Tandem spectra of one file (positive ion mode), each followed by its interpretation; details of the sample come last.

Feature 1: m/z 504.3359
70.0648 -> 3; 72.0807 -> 4; 78.8920 -> 3; 86.0963 -> 36; 87.0438 -> 4; 87.1005 -> 4; 89.0597 -> 100 = C4H9O2+; 101.1088 -> 3; 133.0859 -> 58 = C6H13O3+; 270.9856 -> 4
Composition C22H50NO11+; not identified further. Likely class: Organooxygen compounds. tR 3.2 min.

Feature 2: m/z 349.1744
102.0549 -> 14 = C4H8NO2+; 116.0705 -> 11 = C5H10NO2+; 117.0698 -> 3 = C9H9+; 134.0962 -> 4 = C9H12N+; 160.1121 -> 15 = C11H14N+ (C7H11NO5 lost); 178.1225 -> 2 = C11H16NO+ (C7H9NO4 lost); 206.1174 -> 100 = C12H16NO2+ (C6H9NO3 lost); 303.1696 -> 24 = C17H23N2O3+ (CH2O2 lost); 349.1704 -> 4
[M+H]+ of Enalaprilat (C18H24N2O5); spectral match. CC(NC(CCc1ccccc1)C(=O)O)C(=O)N1CCCC1C(=O)O The isomer CC(NC(CCc1ccccc1)C(=O)O)C(=O)C1CCCN1C(=O)O fits about as well. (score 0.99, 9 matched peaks). tR 3.4 min.

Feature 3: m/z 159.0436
58.0655 -> 2; 103.0541 -> 31 = C8H7+ (C2O2 lost); 104.0361 -> 8; 113.0414 -> 7; 117.9594 -> 3; 125.0026 -> 5; 127.0520 -> 3; 131.0490 -> 100 = C9H7O+ (CO lost); 132.0526 -> 2; 135.0230 -> 4; 159.0440 -> 79 = C10H7O2+ precursor
Composition C10H7O2+; not identified further. tR 3.3 min.
Ranked candidates for C10H6O2 [M+H]+: 1,4-Naphthoquinone, O=C1C=CC(=O)c2ccccc21: 30%; 1,2-Naphthoquinone, O=C1C=Cc2ccccc2C1=O: 13%; 3-methylideneindene-1,2-dione, C=C1C(=O)C(=O)c2ccccc21: 4%; none of these: 53%

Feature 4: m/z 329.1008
107.0491 -> 25 = C7H7O+; 123.0440 -> 10 = C7H7O2+; 161.0601 -> 3; 163.0390 -> 7 = C9H7O3+ (C9H10O3 lost); 189.0544 -> 3; 201.1018 -> 4; 219.0807 -> 9 = C16H11O+ (C2H6O5 lost); 223.0757 -> 3; 237.0908 -> 9 = C16H13O2+ (C2H4O4 lost); 245.0758 -> 3; 247.0755 -> 29 = C17H11O2+ (CH6O4 lost); 265.0856 -> 73 = C17H13O3+ (CH2O2 + H2O lost); 275.0703 -> 9 = C18H11O3+ (3 H2O lost); 283.0953 -> 22; 286.1072 -> 10; 293.0804 -> 100 = C18H13O4+ (2 H2O lost); 311.0911 -> 96 = C18H15O5+ (H2O lost); 329.1026 -> 12 = C18H17O6+ precursor
C18H17O6+; most likely C18H16O6 as [M+H]+. No structure assigned. tR 3.4 min.
Ranked candidates for C18H16O6 [M+H]+: Americanin D, O=CC=Cc1cc(O)c2c(c1)C(CO)C(c1ccc(O)c(O)c1)O2: 7%; 2,4-bis(4-hydroxyphenyl)cyclobutane-1,3-dicarboxylic acid, O=C(O)C1C(c2ccc(O)cc2)C(C(=O)O)C1c1ccc(O)cc1: 5%; 3,4-bis(2-hydroxyphenyl)cyclobutane-1,2-dicarboxylic acid, O=C(O)C1C(C(=O)O)C(c2ccccc2O)C1c1ccccc1O: 4%; none of these: 84%

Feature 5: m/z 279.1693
57.0704 -> 2; 69.0700 -> 4; 72.0809 -> 15 = C4H10N+; 86.0964 -> 100 = C5H12N+ (C10H11NO3 lost); 114.0913 -> 40 = C6H12NO+ (C9H11NO2 lost); 120.0807 -> 6 = C8H10N+ (C7H13NO3 lost); 121.0652 -> 2; 131.1179 -> 48 = C6H15N2O+ (C9H8O2 lost); 149.0125 -> 2; 149.0235 -> 16 = C8H5O3+ (C7H18N2 lost); 149.0598 -> 2; 163.0388 -> 3; 166.0862 -> 3; 220.1321 -> 11 = C13H18NO2+ (C2H5NO lost); 237.1586 -> 3; 279.1691 -> 7 = C15H23N2O3+ precursor
C15H23N2O3+; most likely C15H22N2O3 as [M+H]+. No structure assigned. Likely class: Phenols. tR 3.2 min.
Ranked candidates for C15H22N2O3 [M+H]+: CC(=O)NCCCCNC(=O)CCc1ccccc1O (in silico): 13%; CC(=O)NCCCCNC(=O)CCc1ccc(O)cc1 (in silico): 3%; none of these: 84%

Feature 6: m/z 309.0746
107.0484 -> 3; 135.1169 -> 3; 209.1178 -> 3; 235.0754 -> 6 = C16H11O2+ (C2H2O3 lost); 253.0854 -> 5 = C16H13O3+ (C2O2 lost); 263.0703 -> 98 = C17H11O3+ (CH2O2 lost); 267.1566 -> 27; 268.1605 -> 5; 279.0655 -> 19 = C17H11O4+ (CH2O lost); 281.0808 -> 49 = C17H13O4+ (CO lost); 291.0643 -> 41 = C18H11O4+ (H2O lost); 309.0749 -> 100 = C18H13O5+ precursor
Composition C18H13O5+; not identified further. tR 3.2 min.

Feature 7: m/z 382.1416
106.0651 -> 100 = C7H8N+; 127.0501 -> 31 = C5H7N2O2+; 160.0426 -> 76 = C6H10NO2S+; 178.0861 -> 78 = C10H12NO2+; 200.0377 -> 10 = C8H10NO3S+ (C9H14N2O2 lost); 201.0657 -> 32 = C11H9N2O2+ (C6H15NO3S lost); 206.0810 -> 38 = C11H12NO3+ (C6H12N2O2S lost); 216.0653 -> 12; 219.0766 -> 11 = C11H11N2O3+ (C6H13NO2S lost); 223.1073 -> 11 = C11H15N2O3+ (C6H9NO2S lost); 233.0916 -> 22 = C12H13N2O3+ (C5H11NO2S lost); 247.0745 -> 19 = C9H15N2O4S+ (C8H9NO lost); 249.0899 -> 10 = C9H17N2O4S+ (C8H7NO lost); 259.0701 -> 19; 285.1228 -> 21 = C16H17N2O3+ (CH7NO2S lost); 287.0842 -> 10 = C15H15N2O2S+ (C2H9NO3 lost); 319.1102 -> 11 = C16H19N2O3S+ (CH5NO2 lost); 333.0896 -> 47 = C16H17N2O4S+ (CH7NO lost)
C17H24N3O5S+; most likely C17H23N3O5S as [M+H]+. No structure assigned. tR 3.3 min.
Ranked candidates for C17H23N3O5S [M+H]+: COC(=O)C(NC(=O)C(N)c1ccccc1)C1NC(C(=O)O)C(C)(C)S1 (in silico): 14%; none of these: 86%

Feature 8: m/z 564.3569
70.0653 -> 2; 86.0964 -> 2; 87.0439 -> 9 = C4H7O2+; 89.0597 -> 100 = C4H9O2+ (piece *CCOCCO); 133.0859 -> 53 = C6H13O3+ (piece *CCOCCOCCO); 177.1126 -> 11 = C8H17O4+ (piece *CCOCCOCCOCCO)
dodecaethylene glycol, OCCOCCOCCOCCOCCOCCOCCOCCOCCOCCOCCOCCO; C24H50O13, [M+NH4]+. No standard was run. tR 3.4 min.
Ranked candidates for C24H50O13 [M+NH4]+: dodecaethylene glycol, OCCOCCOCCOCCOCCOCCOCCOCCOCCOCCOCCOCCO: 97%; none of these: 3%

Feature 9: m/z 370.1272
60.0447 -> 4; 107.0490 -> 3; 219.0798 -> 6 = C16H11O+ (C4H9NO5 lost); 247.0750 -> 26 = C17H11O2+ (C3H9NO4 lost); 265.0855 -> 38 = C17H13O3+ (C3H7NO3 lost); 275.0700 -> 3; 283.0961 -> 2; 286.1070 -> 77 = C16H16NO4+ (C4H4O2 lost); 293.0804 -> 100 = C18H13O4+ (C2H7NO2 lost); 311.0904 -> 4 = C18H15O5+ (C2H5NO lost)
Tentative composition C20H20NO6+. tR 3.4 min.

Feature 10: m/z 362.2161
72.0808 -> 13 = C4H10N+; 86.0965 -> 13 = C5H12N+; 100.0756 -> 22 = C5H10NO+; 101.0598 -> 12 = C5H9O2+; 118.0861 -> 6 = C5H12NO2+; 140.0706 -> 12 = C7H10NO2+; 149.0597 -> 5 = C9H9O2+; 152.0706 -> 8 = C8H10NO2+; 184.1335 -> 11 = C10H18NO2+ (C7H14O5 lost); 185.1647 -> 9; 188.0915 -> 11 = C8H14NO4+ (C9H18O3 lost); 266.1746 -> 23 = C15H24NO3+ (C2H8O4 lost); 284.1857 -> 24 = C15H26NO4+ (C2H6O3 lost); 302.1959 -> 100 = C15H28NO5+ (C2H4O2 lost); 308.1850 -> 38 = C17H26NO4+ (3 H2O lost); 326.1960 -> 46 = C17H28NO5+ (2 H2O lost); 344.2068 -> 21 = C17H30NO6+ (H2O lost); 362.2165 -> 100 = C17H32NO7+ precursor
C17H32NO7+; most likely C17H31NO7 as [M+H]+. No structure assigned. tR 3.1 min.

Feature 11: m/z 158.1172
55.0546 -> 4 = C4H7+ (C4H9NO2 lost); 56.9651 -> 4; 58.0654 -> 3 = C3H8N+ (C5H8O2 lost); 69.0699 -> 8 = C5H9+ (C3H7NO2 lost); 70.0651 -> 1 = C4H8N+ (C4H8O2 lost); 95.0852 -> 1 = C7H11+ (CH5NO2 lost); 97.0076 -> 3; 97.0647 -> 31 = C6H9O+ (C2H7NO lost); 97.1012 -> 8 = C7H13+ (CH3NO2 lost); 97.9912 -> 1; 106.9919 -> 4; 112.1118 -> 2 = C7H14N+ (CH2O2 lost); 115.0865 -> 1; 116.0901 -> 2; 125.0024 -> 8; 135.0231 -> 6; 140.1069 -> 4 = C8H14NO+ (H2O lost); 158.1175 -> 100 = C8H16NO2+ precursor
Composition C8H16NO2+; not identified further. tR 3.1 min.

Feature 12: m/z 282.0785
67.0180 -> 19 = C4H3O+; 135.0262 -> 100 = C8H7S+ (C5H9NO4 lost); 147.0262 -> 27 = C9H7S+ (C4H9NO4 lost); 150.0370 -> 25 = C8H8NS+ (C5H8O4 lost); 158.0270 -> 96 = C6H8NO2S+ (C7H8O2 lost); 162.0371 -> 50 = C9H8NS+ (C4H8O4 lost); 171.0107 -> 20 = C7H7O3S+ (C6H9NO lost); 174.0369 -> 27 = C10H8NS+ (C3H8O4 lost); 175.0210 -> 23 = C10H7OS+ (C3H9NO3 lost); 176.0526 -> 26 = C10H10NS+ (C3H6O4 lost); 188.0527 -> 44 = C11H10NS+ (C2H6O4 lost); 200.0527 -> 28 = C12H10NS+ (CH6O4 lost); 205.0402 -> 26; 208.0425 -> 20 = C10H10NO2S+ (C3H6O2 lost); 234.0582 -> 21 = C12H12NO2S+ (CH4O2 lost); 246.0580 -> 32 = C13H12NO2S+ (2 H2O lost); 263.0700 -> 24; 264.0693 -> 31 = C13H14NO3S+ (H2O lost)
Composition C13H16NO4S+; not identified further. tR 3.3 min.

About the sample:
Species: Gorilla gorilla
Instrument: Q Exactive
Preparation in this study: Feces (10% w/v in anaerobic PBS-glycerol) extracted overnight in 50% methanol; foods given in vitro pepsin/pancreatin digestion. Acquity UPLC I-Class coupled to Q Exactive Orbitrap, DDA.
Sample metadata: extract: 50% methanol; material: feces; method: LC-MS/MS, Q Exactive, DDA
Study: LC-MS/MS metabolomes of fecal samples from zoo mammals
Tags: Feces
Accession: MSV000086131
